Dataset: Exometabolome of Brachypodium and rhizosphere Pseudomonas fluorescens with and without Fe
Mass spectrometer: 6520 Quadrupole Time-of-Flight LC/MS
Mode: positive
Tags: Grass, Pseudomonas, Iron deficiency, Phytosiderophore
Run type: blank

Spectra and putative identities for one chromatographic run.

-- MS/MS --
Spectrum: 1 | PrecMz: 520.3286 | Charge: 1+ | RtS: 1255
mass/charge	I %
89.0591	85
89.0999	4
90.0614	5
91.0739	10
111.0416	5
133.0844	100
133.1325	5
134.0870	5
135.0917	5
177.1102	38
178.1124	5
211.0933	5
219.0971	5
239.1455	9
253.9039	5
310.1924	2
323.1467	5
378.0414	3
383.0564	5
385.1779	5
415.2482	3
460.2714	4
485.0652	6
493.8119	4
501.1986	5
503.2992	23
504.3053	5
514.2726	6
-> Formula C22H46O12, ion [M+NH4]+. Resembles undecaethylene glycol (C(O)COCCOCCOCCOCCOCCOCCOCCOCCOCCOCCO) but not peak for peak; possibly an isomer.

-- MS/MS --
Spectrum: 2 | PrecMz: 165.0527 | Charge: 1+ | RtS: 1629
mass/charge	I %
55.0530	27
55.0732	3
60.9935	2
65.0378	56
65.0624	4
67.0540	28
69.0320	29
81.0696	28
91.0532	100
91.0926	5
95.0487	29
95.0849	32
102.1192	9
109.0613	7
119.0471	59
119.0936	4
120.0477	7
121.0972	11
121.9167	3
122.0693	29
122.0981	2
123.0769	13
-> The ion is C9H9O3+.

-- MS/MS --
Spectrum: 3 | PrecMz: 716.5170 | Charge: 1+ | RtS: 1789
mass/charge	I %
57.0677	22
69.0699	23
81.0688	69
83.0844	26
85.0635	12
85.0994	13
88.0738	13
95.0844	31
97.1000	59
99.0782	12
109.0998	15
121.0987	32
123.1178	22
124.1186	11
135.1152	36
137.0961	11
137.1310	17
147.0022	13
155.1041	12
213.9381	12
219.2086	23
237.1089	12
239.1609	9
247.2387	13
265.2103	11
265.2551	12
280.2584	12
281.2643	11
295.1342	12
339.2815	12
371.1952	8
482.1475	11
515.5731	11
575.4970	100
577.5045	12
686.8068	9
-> PE 34:2, C39H74NO8P, [M+H]+; phosphatidylethanolamine by its class-specific fragments.

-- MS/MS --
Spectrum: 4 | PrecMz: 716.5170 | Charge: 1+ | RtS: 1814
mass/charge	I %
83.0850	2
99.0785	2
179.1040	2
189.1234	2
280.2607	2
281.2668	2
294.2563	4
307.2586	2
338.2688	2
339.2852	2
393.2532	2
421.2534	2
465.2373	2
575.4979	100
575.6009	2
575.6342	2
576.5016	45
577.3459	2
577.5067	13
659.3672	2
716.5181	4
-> PE 34:2, C39H74NO8P, [M+H]+; phosphatidylethanolamine by its class-specific fragments.

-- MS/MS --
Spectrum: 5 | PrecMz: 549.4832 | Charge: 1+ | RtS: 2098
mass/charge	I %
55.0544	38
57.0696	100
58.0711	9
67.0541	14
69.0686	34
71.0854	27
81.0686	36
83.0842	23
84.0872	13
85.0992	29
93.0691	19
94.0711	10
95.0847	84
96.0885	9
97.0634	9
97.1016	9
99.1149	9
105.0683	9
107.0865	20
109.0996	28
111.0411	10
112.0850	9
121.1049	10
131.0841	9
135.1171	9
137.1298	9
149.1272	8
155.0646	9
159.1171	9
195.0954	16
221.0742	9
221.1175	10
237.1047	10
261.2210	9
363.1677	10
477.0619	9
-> Tentative composition C35H65O4+. Class: Glycerolipids.
